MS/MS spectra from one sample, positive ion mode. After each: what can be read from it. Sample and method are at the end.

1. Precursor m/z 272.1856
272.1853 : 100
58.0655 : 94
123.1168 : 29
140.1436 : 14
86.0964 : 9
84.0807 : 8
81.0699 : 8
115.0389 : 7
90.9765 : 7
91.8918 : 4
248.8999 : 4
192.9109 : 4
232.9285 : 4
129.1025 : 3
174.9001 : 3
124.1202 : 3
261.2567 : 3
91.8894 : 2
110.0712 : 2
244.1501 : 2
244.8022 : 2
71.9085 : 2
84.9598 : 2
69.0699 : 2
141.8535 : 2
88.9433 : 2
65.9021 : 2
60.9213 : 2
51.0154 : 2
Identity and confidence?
C14H26NO4+; most likely C14H25NO4 as [M+H]+. No structure assigned. Likely class: Fatty Acyls. (p = 0.94). Observed at 2.2 min.
Annotated peaks: 58.0655 C3H8N+; 81.0699 C6H9+; 84.0807 C5H10N+; 86.0964 C5H12N+; 115.0389 C5H7O3+; 123.1168 C9H15+; 140.1436 C9H18N+; 272.1853 C14H26NO4+ (precursor)
Candidates for C14H25NO4 [M+H]+, with the chance of each: 25% COC(=O)CCC(=O)OC1CC(C)(C)NC(C)(C)C1; 23% CC1(C)CC(OC(=O)CCCC(=O)O)CC(C)(C)N1; 4% CC(CC(=O)OC1CC(C)(C)NC(C)(C)C1)C(=O)O; 48% none of these

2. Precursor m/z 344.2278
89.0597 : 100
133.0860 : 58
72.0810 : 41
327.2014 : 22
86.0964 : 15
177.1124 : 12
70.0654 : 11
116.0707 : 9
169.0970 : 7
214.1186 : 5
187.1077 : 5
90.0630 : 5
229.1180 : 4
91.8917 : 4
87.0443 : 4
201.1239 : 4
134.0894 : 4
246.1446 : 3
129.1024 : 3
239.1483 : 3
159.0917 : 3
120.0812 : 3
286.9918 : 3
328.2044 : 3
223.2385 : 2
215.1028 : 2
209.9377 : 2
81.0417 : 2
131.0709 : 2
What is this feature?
The ion is C14H34NO8+. Likely class: Organooxygen compounds. (p = 1.00). Observed at 2.2 min.
Annotated peaks: 87.0443 C4H7O2+; 89.0597 C4H9O2+; 133.0860 C6H13O3+; 177.1124 C8H17O4+; 327.2014 C14H31O8+ loss of NH3

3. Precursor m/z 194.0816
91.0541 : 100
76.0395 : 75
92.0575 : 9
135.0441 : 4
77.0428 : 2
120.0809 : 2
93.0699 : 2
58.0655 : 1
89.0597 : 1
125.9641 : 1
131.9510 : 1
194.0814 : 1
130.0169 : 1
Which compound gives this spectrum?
Putatively Phenylacetylglycine (C10H11NO3, [M+H]+): O=C(O)CN=C(O)Cc1ccccc1. Class: Carboxylic acids and derivatives. Observed at 2.2 min.
Annotated peaks: 76.0395 C2H6NO2+; 91.0541 C7H7+ benzyl/tropylium; 120.0809 C8H10N+ loss of C2H2O3; 194.0814 C10H12NO3+ (precursor)

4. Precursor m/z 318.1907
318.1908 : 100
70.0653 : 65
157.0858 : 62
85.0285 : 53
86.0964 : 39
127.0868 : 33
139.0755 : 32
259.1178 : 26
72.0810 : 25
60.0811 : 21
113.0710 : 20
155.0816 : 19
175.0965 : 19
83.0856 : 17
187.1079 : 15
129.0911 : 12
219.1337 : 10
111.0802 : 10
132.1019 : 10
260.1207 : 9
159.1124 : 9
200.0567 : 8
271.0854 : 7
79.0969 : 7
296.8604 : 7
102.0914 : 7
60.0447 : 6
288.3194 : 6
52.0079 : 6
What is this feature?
acylcarnitine; CAR 8:1;O2; C15H27NO6; [M+H]+. Only the carbons, unsaturation and extra oxygens of the chain are known. Observed at 2.2 min.
Annotated peaks: 60.0447 C2H6NO+; 60.0811 C3H10N+; 70.0653 C4H8N+; 72.0810 C4H10N+; 83.0856 C6H11+; 85.0285 C4H5O2+; 86.0964 C5H12N+; 102.0914 C5H12NO+; 111.0802 C7H11O+; 129.0911 C7H13O2+; 132.1019 C6H14NO2+; 139.0755 C8H11O2+; 157.0858 C8H13O3+; 175.0965 C8H15O4+; 259.1178 C12H19O6+ loss of C3H9N; 318.1908 C15H28NO6+ (precursor)

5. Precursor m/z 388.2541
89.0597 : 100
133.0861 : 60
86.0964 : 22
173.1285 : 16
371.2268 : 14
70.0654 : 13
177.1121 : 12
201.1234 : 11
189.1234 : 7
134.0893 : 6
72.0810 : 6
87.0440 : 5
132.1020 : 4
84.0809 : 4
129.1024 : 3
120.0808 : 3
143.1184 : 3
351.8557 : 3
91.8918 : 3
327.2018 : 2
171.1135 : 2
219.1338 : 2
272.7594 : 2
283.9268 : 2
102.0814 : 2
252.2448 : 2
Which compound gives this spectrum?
The ion is C16H38NO9+. Likely class: Organooxygen compounds. (p = 0.99). Observed at 2.4 min.
Annotated peaks: 87.0440 C4H7O2+; 89.0597 C4H9O2+; 133.0861 C6H13O3+; 177.1121 C8H17O4+; 371.2268 C16H35O9+ loss of NH3

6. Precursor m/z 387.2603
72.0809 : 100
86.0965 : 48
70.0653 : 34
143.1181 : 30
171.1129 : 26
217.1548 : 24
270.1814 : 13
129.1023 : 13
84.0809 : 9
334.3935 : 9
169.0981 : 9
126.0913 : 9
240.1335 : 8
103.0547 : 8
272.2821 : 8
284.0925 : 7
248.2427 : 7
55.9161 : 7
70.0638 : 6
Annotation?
C18H35N4O5+; most likely C18H34N4O5 as [M+H]+. No structure assigned. Likely class: Polypeptides. (p = 0.95). Observed at 2.2 min.
Annotated peaks: 70.0653 C4H8N+; 72.0809 C4H10N+; 84.0809 C5H10N+; 86.0965 C5H12N+; 103.0547 C8H7+; 126.0913 C7H12NO+; 129.1023 C6H13N2O+; 143.1181 C7H15N2O+; 169.0981 C8H13N2O2+; 171.1129 C8H15N2O2+; 217.1548 C10H21N2O3+; 240.1335 C11H18N3O3+; 270.1814 C13H24N3O3+

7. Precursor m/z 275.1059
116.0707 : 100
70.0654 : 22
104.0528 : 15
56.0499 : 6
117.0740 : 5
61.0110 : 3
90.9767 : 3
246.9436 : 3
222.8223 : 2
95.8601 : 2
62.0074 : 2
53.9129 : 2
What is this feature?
C11H19N2O4S+; most likely C11H18N2O4S as [M+H]+. No structure assigned. Likely class: Carboxylic acids and derivatives. (p = 0.99). Observed at 2.4 min.
Annotated peaks: 56.0499 C3H6N+; 70.0654 C4H8N+; 104.0528 C4H10NS+; 116.0707 C5H10NO2+
Candidates for C11H18N2O4S [M+H]+, with the chance of each: 23% CSCCC(NC=O)C(=O)N1CCCC1C(=O)O (in silico); 77% none of these

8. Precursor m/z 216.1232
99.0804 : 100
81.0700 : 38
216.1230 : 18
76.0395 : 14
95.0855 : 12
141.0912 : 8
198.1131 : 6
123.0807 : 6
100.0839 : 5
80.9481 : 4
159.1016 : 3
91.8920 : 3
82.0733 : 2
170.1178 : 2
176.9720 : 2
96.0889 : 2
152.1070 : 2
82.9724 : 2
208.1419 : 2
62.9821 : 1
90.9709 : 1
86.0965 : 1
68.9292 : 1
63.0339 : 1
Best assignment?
C10H18NO4+; most likely C10H17NO4 as [M+H]+. No structure assigned. Likely class: Carboxylic acids and derivatives. (p = 0.95). Observed at 2.4 min.
Annotated peaks: 76.0395 C2H6NO2+; 81.0700 C6H9+; 95.0855 C7H11+; 99.0804 C6H11O+; 123.0807 C8H11O+ loss of C2H7NO3; 141.0912 C8H13O2+ loss of C2H5NO2; 198.1131 C10H16NO3+ loss of H2O; 216.1230 C10H18NO4+ (precursor)
Candidates for C10H17NO4 [M+H]+, with the chance of each: 15% CC1CCCC(CC(=O)NCC(=O)O)O1 (in silico); 85% none of these

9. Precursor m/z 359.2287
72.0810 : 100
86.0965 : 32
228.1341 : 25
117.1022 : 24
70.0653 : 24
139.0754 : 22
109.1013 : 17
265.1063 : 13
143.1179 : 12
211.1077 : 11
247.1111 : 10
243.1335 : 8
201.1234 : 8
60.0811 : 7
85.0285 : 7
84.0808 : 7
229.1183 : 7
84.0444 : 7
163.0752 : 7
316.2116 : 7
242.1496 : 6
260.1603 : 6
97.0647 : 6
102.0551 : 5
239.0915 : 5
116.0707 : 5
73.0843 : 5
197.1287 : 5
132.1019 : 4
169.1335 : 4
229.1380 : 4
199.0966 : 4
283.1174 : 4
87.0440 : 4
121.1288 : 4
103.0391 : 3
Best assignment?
C16H31N4O5+; most likely C16H30N4O5 as [M+H]+. No structure assigned. (p = 0.95). Observed at 2.3 min.
Annotated peaks: 60.0811 C3H10N+; 70.0653 C4H8N+; 72.0810 C4H10N+; 84.0444 C4H6NO+; 84.0808 C5H10N+; 85.0285 C4H5O2+; 86.0965 C5H12N+; 97.0647 C6H9O+; 102.0551 C4H8NO2+; 109.1013 C8H13+; 116.0707 C5H10NO2+; 117.1022 C5H13N2O+; 132.1019 C6H14NO2+; 139.0754 C8H11O2+; 143.1179 C7H15N2O+; 163.0752 C10H11O2+; 169.1335 C9H17N2O+; 197.1287 C10H17N2O2+; 201.1234 C9H17N2O3+; 211.1077 C10H15N2O3+; 228.1341 C10H18N3O3+; 229.1183 C10H17N2O4+; 242.1496 C11H20N3O3+; 243.1335 C11H19N2O4+; 260.1603 C11H22N3O4+ loss of C5H9NO

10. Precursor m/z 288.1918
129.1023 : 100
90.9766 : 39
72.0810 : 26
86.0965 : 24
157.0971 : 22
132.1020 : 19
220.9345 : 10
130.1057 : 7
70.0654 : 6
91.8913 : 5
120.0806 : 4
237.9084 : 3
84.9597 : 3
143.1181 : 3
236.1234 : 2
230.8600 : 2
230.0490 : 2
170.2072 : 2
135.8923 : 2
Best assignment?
C13H26N3O4+; most likely C13H25N3O4 as [M+H]+. No structure assigned. Likely class: Carboxylic acids and derivatives. (p = 0.96). Observed at 2.2 min.
Annotated peaks: 70.0654 C4H8N+; 72.0810 C4H10N+; 86.0965 C5H12N+; 129.1023 C6H13N2O+; 132.1020 C6H14NO2+; 157.0971 C7H13N2O2+
Candidates for C13H25N3O4 [M+H]+, with the chance of each: 32% Gly-Val-Leu, CC(C)CC(NC(=O)C(NC(=O)CN)C(C)C)C(=O)O; 7% Gly-Val-Ile, CCC(C)C(NC(=O)C(NC(=O)CN)C(C)C)C(=O)O; 61% none of these

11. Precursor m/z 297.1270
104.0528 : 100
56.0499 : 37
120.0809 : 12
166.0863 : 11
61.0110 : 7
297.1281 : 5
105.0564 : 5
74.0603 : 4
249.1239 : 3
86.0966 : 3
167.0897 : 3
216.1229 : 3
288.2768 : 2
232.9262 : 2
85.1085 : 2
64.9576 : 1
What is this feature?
Putatively H-Met-Phe-OH (C14H20N2O3S, [M+H]+): CSCCC(N)C(=O)NC(Cc1ccccc1)C(=O)O A positional isomer or stereoisomer could give the same spectrum. Belongs to Organic acids and derivatives > Carboxylic acids and derivatives. Observed at 2.4 min.
Annotated peaks: 56.0499 C3H6N+; 61.0110 C2H5S+; 74.0603 C3H8NO+; 86.0966 C5H12N+; 104.0528 C4H10NS+ (*C(N)CCSC); 120.0809 C8H10N+ phenylalanine immonium; 166.0863 C9H12NO2+ (*NC(Cc1ccccc1)C(=O)O); 249.1239 C13H17N2O3+ loss of CH4S; 297.1281 C14H21N2O3S+ (precursor)

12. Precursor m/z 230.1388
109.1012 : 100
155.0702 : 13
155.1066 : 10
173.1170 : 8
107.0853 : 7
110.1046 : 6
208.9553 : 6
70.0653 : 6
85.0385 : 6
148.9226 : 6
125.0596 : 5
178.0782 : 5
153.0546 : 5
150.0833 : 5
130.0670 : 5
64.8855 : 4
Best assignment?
The ion is C11H20NO4+. (p = 0.99). Observed at 2.4 min.
Annotated peaks: 70.0653 C4H8N+; 107.0853 C8H11+; 109.1012 C8H13+; 125.0596 C7H9O2+; 153.0546 C8H9O3+ loss of C3H11NO; 155.0702 C8H11O3+ loss of C3H9NO; 155.1066 C9H15O2+ loss of C2H5NO2; 173.1170 C9H17O3+ loss of C2H3NO

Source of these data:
Sample origin: Mus sp.
Acquired on: Q Exactive
Sample: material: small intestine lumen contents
Project: Mice GI lumen contents
